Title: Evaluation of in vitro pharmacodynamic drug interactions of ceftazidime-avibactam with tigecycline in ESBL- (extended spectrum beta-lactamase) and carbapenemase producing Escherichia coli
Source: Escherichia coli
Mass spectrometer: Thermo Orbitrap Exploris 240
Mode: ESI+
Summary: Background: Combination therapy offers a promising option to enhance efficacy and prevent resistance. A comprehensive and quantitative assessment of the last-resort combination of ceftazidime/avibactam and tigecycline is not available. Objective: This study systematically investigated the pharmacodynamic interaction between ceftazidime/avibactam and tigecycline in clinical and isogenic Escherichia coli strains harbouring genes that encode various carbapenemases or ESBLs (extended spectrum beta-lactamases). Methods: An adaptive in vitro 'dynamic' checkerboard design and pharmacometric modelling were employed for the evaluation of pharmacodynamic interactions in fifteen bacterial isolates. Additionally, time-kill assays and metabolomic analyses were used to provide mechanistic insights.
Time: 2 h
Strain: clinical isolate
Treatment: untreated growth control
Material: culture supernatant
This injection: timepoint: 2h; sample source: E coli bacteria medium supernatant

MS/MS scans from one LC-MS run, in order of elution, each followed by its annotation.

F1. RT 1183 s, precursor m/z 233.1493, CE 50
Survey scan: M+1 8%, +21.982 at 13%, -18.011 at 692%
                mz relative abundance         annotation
           56.0495                210           C3H6N+
           74.0599                999          C3H8NO+
           77.8762                141
           86.0963                835          C5H12N+
-> Ion C10H21N2O4+, likely [M+H]+ of C10H20N2O4; structure open.
Chance of each structure for C10H20N2O4 [M+H]+: Threonylleucine, CC(C)CC(NC(=O)C(N)C(C)O)C(=O)O, p=0.11; Thr-Ile, CCC(C)C(NC(=O)C(N)C(C)O)C(=O)O, p=0.05; none of these, p=0.84

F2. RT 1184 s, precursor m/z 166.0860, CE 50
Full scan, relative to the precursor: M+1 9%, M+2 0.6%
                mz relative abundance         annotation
           93.0699                 26            C7H9+
          103.0542                136            C8H7+
          107.0491                 27           C7H7O+
          120.0806                999          C8H10N+
-> Neutral formula C9H11NO2 ([M+H]+); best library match Phenylalanine, SMILES C(c1ccccc1)C(N)C(=O)O.

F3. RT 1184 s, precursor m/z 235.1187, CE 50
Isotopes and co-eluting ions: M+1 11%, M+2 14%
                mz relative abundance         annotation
           70.0649                414           C4H8N+
           82.0527                153
           85.0892                 76
          110.0711                999          C5H8N3+
          119.9566                 72
          139.9847                 72
          162.1026                129         C9H12N3+
          207.1228                 75       C10H15N4O+
          235.1190                921        precursor
-> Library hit: Cyclo(his-pro); C11H14N4O2; [M+H]+; O=C1NC(Cc2cnc[nH]2)C(=O)N2CCCC12.

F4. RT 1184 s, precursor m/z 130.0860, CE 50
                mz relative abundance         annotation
           41.0384                 22
           56.0494                119           C3H6N+
           84.0443                999          C4H6NO+
           84.0806                909          C5H10N+
          130.0862                183        precursor
-> Ion C6H12NO2+, likely [M+H]+ of C6H11NO2; structure open.
Chance of each structure for C6H11NO2 [M+H]+: Pipecolic acid, O=C(O)C1CCCCN1, p=0.35; none of these, p=0.65

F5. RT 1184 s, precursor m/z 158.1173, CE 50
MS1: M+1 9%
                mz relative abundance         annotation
           44.0495                113           C2H6N+
           56.0494                220           C3H6N+
           69.0697                 83            C5H9+
           70.0651                136           C4H8N+
           84.0806                 77          C5H10N+
           86.0964                104          C5H12N+
          102.0553                 83         C4H8NO2+
          112.0762                111         C6H10NO+
          112.1119                999          C7H14N+
          158.1178                229        precursor
-> The ion is C8H16NO2+. Class: Carboxylic acids and derivatives.

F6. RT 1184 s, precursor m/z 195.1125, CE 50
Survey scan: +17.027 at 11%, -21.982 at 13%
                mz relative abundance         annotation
           45.0333                146           C2H5O+
           68.0067                129
           70.0651                999           C4H8N+
           84.0441                181          C4H6NO+
           98.0599                541          C5H8NO+
          119.0366                122         C7H5NO+•
          123.9280                125
          131.0665                144
          195.1127                719        precursor
-> The ion is C10H15N2O2+. Class: Carboxylic acids and derivatives.

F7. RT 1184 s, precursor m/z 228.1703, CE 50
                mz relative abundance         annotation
           55.0543                169            C4H7+
           68.0496                189           C4H6N+
           70.0651                629           C4H8N+
           72.0807                525          C4H10N+
           84.0808                757          C5H10N+
           99.0554                355         C4H7N2O+
           99.0919                402         C5H11N2+
          112.0758                429         C6H10NO+
          127.0866                550        C6H11N2O+
          183.1129                203       C9H15N2O2+
          183.1498                267       C10H19N2O+
          200.1406                197
          211.1443                999      C11H19N2O2+
          228.1701                216        precursor
-> The ion is C11H22N3O2+.

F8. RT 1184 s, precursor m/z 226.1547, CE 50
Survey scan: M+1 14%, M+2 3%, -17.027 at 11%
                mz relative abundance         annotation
           70.0651                614           C4H8N+
           84.0808                462          C5H10N+
          125.0706                856         C6H9N2O+
          154.0730                169      C7H10N2O2+•
          181.1332                214       C10H17N2O+
          209.1284                999      C11H17N2O2+
          226.1568                177        precursor
-> Ion C11H20N3O2+, likely [M+H]+ of C11H19N3O2; structure open.
Chance of each structure for C11H19N3O2 [M+H]+: NCCCCC1NC(=O)C2CCCN2C1=O, p=0.30; none of these, p=0.70

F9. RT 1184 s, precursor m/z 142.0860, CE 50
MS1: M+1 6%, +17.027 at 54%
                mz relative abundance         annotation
           70.0651                999           C4H8N+
           96.0807                341          C6H10N+
          114.0914                135         C6H12NO+
          142.0863                613        precursor
-> The ion is C7H12NO2+.
Chance of each structure for C7H11NO2 [M+H]+: CC1OC(=O)C2CCCN12, p=0.18; none of these, p=0.82

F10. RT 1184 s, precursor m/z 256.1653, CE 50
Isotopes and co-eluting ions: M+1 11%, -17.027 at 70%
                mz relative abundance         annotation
           72.0807                352          C4H10N+
           84.0807                617          C5H10N+
           99.0920                373         C5H11N2+
          112.0757                624         C6H10NO+
          127.0866                333        C6H11N2O+
          183.1506                284
          211.1441                999      C11H19N2O2+
          228.1686                359
-> The ion is C12H22N3O3+.

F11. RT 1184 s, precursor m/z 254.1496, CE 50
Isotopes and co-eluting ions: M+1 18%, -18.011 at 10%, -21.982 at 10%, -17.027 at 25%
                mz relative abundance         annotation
           70.0651                622           C4H8N+
           84.0806                346          C5H10N+
           98.0603                191          C5H8NO+
          112.0757                211         C6H10NO+
          125.0705                658         C6H9N2O+
          195.1131                613      C10H15N2O2+
          209.1280                999      C11H17N2O2+
-> The ion is C12H20N3O3+. Class: Carboxylic acids and derivatives.

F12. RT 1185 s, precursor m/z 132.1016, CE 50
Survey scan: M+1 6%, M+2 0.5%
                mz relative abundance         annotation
           41.0384                 49            C3H5+
           43.0541                 29            C3H7+
           44.0494                112           C2H6N+
           56.0494                 77
           57.0334                239
           58.0286                 80
           58.0650                 26
           68.0493                 39
           69.0698                 60            C5H9+
           84.0442                 34
           86.0600                 56
           86.0963                999          C5H12N+
          132.1019                 28        precursor
-> Level 3: C6H13NO2 | [M+H]+ | Leucine or isomer | O=C(O)C(N)CC(C)C The spectrum does not separate it from Norleucine (CCCCC(N)C(=O)O).

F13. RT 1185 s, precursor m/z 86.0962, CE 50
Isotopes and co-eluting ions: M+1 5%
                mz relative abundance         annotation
           41.0385                101            C3H5+
           42.0337                 17           C2H4N+
           43.0541                 89            C3H7+
           44.0494                320           C2H6N+
           57.0572                 20
           58.0651                 11
           69.0332                 16
           69.0697                122            C5H9+
           86.0963                999        precursor
-> The ion is C5H12N+. Possibly formed in the source.

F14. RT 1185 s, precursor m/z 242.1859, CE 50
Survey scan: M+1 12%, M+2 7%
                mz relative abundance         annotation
           69.0702                203            C5H9+
           72.0805                216          C4H10N+
           84.0808                756          C5H10N+
           85.0395                294         C3H5N2O+
           86.0966                716          C5H12N+
           90.0116                159
          112.0759                233         C6H10NO+
          113.0342                211        C4H5N2O2+
          113.1073                396         C6H13N2+
          141.1022                462        C7H13N2O+
          152.1433                212         C10H18N+
          197.1647                389       C11H21N2O+
          225.1596                999      C12H21N2O2+
          242.1872                428        precursor
-> The ion is C12H24N3O2+.

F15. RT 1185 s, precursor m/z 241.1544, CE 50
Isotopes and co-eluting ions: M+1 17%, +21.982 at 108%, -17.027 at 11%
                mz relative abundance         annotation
           55.0544                136            C4H7+
           70.0650                392           C4H8N+
           72.0807                999          C4H10N+
           82.0653                221           C5H8N+
           84.0806                122          C5H10N+
           86.0964                625          C5H12N+
          195.1488                207       C11H19N2O+
          241.1561                186        precursor
-> The ion is C12H21N2O3+. Class: Carboxylic acids and derivatives.

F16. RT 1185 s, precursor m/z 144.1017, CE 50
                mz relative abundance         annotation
           55.0541                 89            C4H7+
           64.9503                 46
           70.0650                450           C4H8N+
           98.0599                568          C5H8NO+
           98.0962                999          C6H12N+
          139.0435                 52
          144.1012                297        precursor
-> The ion is C7H14NO2+.

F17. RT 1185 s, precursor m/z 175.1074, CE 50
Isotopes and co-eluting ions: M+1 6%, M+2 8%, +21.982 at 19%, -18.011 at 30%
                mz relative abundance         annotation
           70.0650                487           C4H8N+
           72.0805                243          C4H10N+
           84.0809                904          C5H10N+
          112.0752                999         C6H10NO+
-> The ion is C7H15N2O3+.
Chance of each structure for C7H14N2O3 [M+H]+: N-epsilon-Formyl-L-lysine, NC(CCCCNC=O)C(=O)O, p=0.20; none of these, p=0.80

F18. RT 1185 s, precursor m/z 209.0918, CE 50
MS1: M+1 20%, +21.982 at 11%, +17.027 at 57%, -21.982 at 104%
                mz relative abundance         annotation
           70.0650                999           C4H8N+
           84.0442                653          C4H6NO+
          119.0530                143
          125.0711                162         C6H9N2O+
          181.0970                208       C9H13N2O2+
-> The ion is C10H13N2O3+. Class: Carboxylic acids and derivatives.
Chance of each structure: 1,7-diazatricyclo[7.3.0.03,7]dodecane-2,6,8-trione, O=C1C2CCC(=O)N2C(=O)C2CCCN12 as [M+H]+, p=0.21; Cyclo(Pro-Glu), O=C(O)CCC1NC(=O)C2CCCN2C1=O as [M+H-H2O]+, p=0.10; PyroGlu-Pro, O=C1CCC(C(=O)N2CCCC2C(=O)O)N1 as [M+H-H2O]+, p=0.06; none of these, p=0.63

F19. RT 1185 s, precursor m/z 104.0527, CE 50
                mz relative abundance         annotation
           45.0335                 41
           56.0494                999           C3H6N+
           57.0334                 55
           58.0648                198           C3H8N+
           61.0106                687           C2H5S+
           74.0601                 62
           87.0440                 71
-> Ion C4H10NS+, likely [M+H]+ of C4H9NS; structure open.
Chance of each structure for C4H9NS [M+H]+: CSCCC=N (in silico), p=0.17; 1-(methylsulfanylmethyl)aziridine, CSCN1CC1, p=0.10; N-(methylsulfanylmethyl)ethenamine, C=CNCSC, p=0.05; none of these, p=0.68

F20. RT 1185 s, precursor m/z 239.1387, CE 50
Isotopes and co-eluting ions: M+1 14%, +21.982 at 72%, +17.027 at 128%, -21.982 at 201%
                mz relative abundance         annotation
           62.0785                219
           70.0651                557           C4H8N+
           98.0601                999          C5H8NO+
          211.1448                252      C11H19N2O2+
-> The ion is C12H19N2O3+.

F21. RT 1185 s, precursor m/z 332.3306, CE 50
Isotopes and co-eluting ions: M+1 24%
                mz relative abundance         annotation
           58.0650                410           C3H8N+
           91.0541                999            C7H7+
          240.2684                244         C16H34N+
          332.3310                475        precursor
-> Benzyl-dimethyl-tetradecylammonium, CCCCCCCCCCCCCC[N+](C)(C)Cc1ccccc1 or a close isomer (C23H42N, [M]+).
Chance of each structure for C23H42N [M]+: Benzyl-dimethyl-tetradecylammonium, CCCCCCCCCCCCCC[N+](C)(C)Cc1ccccc1, p=0.97; none of these, p=0.03

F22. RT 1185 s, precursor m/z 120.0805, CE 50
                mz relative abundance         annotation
           42.0337                 24           C2H4N+
           56.0493                250           C3H6N+
           57.0333                 25
           74.0599                261
           77.0383                 31            C6H5+
           84.0443                 16
           91.0539                 60            C7H7+
           93.0697                 94            C7H9+
          102.0547                 51
          103.0541                531            C8H7+
          105.0439                 14
          120.0806                999        precursor
-> The ion is C8H10N+. Possibly formed in the source.

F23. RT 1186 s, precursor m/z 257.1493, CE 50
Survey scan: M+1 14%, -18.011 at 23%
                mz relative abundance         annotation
           65.0183                 46
           70.0649                377           C4H8N+
           81.0956                 46
           84.0811                 52          C5H10N+
           98.0600                893          C5H8NO+
           98.0963                999          C6H12N+
          112.1119                 61          C7H14N+
          122.1272                 60
          126.0546                243         C6H8NO2+
          211.1432                 55      C11H19N2O2+
-> Ion C12H21N2O4+, likely [M+H]+ of C12H20N2O4; structure open. Class: Carboxylic acids and derivatives.
Chance of each structure for C12H20N2O4 [M+H]+: CCC(C)C(NC(=O)CN1CCCC1=O)C(=O)O, p=0.10; CC(C)CC(NC(=O)C1CCCN1C=O)C(=O)O (in silico), p=0.06; CCC(C)C(NC(=O)C1CCCN1C=O)C(=O)O (in silico), p=0.05; CC(C)CC(NC(=O)CN1CCCC1=O)C(=O)O, p=0.03; none of these, p=0.76

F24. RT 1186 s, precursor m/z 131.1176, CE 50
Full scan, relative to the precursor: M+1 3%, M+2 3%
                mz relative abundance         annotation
           41.0384                141            C3H5+
           46.0287                285           CH4NO+
           57.0333                 94           C3H5O+
           58.0285                314          C2H4NO+
           69.0697                676            C5H9+
           72.0807                108          C4H10N+
           84.0451                 83
           85.0479                139
           85.0840                192
           86.0964                999          C5H12N+
          103.0540                266
          114.0914                460         C6H12NO+
          131.1169                298        precursor
-> Ion C6H15N2O+, likely [M+H]+ of C6H14N2O; structure open.
Chance of each structure for C6H14N2O [M+H]+: N-(5-aminopentyl)formamide, NCCCCCNC=O, p=0.45; none of these, p=0.55

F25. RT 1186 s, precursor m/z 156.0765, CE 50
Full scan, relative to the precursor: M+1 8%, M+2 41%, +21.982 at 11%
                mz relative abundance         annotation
           83.0602                 87          C4H7N2+
          110.0710                999 C5H8N3+ histidine immonium
          156.0774                136        precursor
-> [M+H]+ of C6H9N3O2: histidine, NC(Cc1c[nH]cn1)C(=O)O.
Chance of each structure for C6H9N3O2 [M+H]+: histidine, NC(Cc1c[nH]cn1)C(=O)O, p=0.95; none of these, p=0.05

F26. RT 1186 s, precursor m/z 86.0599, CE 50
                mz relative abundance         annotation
           41.0385                314            C3H5+
           42.0337                 56           C2H4N+
           43.0541                304            C3H7+
           44.0494                999           C2H6N+
           56.0494                 25
           57.0572                 92
           58.0649                 35
           68.0494                 34
           69.0335                 29
           69.0697                409
           86.0598                139        precursor
-> Ion C4H8NO+, likely [M+H]+ of C4H7NO; structure open.
Chance of each structure for C4H7NO [M+H]+: pyrrolidin-3-one, O=C1CCNC1, p=0.10; 2-methylazetidin-3-one, CC1NCC1=O, p=0.03; none of these, p=0.87

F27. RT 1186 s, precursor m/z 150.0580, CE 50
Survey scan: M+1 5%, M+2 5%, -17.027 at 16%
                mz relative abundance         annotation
           56.0494                999           C3H6N+
           57.0333                 44           C3H5O+
           61.0106                681           C2H5S+
           74.0235                 73         C2H4NO2+
           74.0598                 47          C3H8NO+
           84.0441                 34          C4H6NO+
           87.0263                 80           C4H7S+
          102.0547                124         C4H8NO2+
          104.0527                333         C4H10NS+
          133.0318                207         C5H9O2S+
-> Level 2: Methionine | C5H11NO2S | [M+H]+ | CSCCC(N)C(=O)O No standard was run, so an isomer is possible.

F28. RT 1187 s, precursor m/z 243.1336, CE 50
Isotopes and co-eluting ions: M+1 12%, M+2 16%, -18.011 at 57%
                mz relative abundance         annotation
           51.9440                 90
           69.0700                101            C5H9+
           70.0651                468           C4H8N+
           84.0446                249          C4H6NO+
           84.0808                559          C5H10N+
           86.0965                301          C5H12N+
           93.0901                 88
           98.0599                801          C5H8NO+
           98.0964                999          C6H12N+
          126.0547                179         C6H8NO2+
          197.1278                 89      C10H17N2O2+
-> The ion is C11H19N2O4+.

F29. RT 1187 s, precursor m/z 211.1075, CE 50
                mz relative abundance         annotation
           56.0494                 57           C3H6N+
           70.0650                840           C4H8N+
           72.0806                132          C4H10N+
           84.0441                 54          C4H6NO+
           86.0965                172          C5H12N+
           98.0598                999          C5H8NO+
          111.0551                104         C5H7N2O+
          126.0545                 62         C6H8NO2+
          183.1494                 68
          211.1071                107        precursor
-> The ion is C10H15N2O3+.
Chance of each structure for C10H14N2O3 [M+H]+: Cyclic-Pro-hyp, O=C1C2CC(O)CN2C(=O)C2CCCN12, p=0.10; none of these, p=0.90

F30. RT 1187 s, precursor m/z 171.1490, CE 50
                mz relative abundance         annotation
           46.0651                906           C2H8N+
           55.0542                843            C4H7+
           72.0443                999          C3H6NO+
           72.0805                510          C4H10N+
           80.0293                513
           89.0709                635         C3H9N2O+
          124.1624                489
-> Ion C9H19N2O+, likely [M+H]+ of C9H18N2O; structure open.
Chance of each structure for C9H18N2O [M+H]+: 3-Cyclohexyl-1,1-dimethylurea, CN(C)C(=O)NC1CCCCC1, p=0.28; none of these, p=0.72
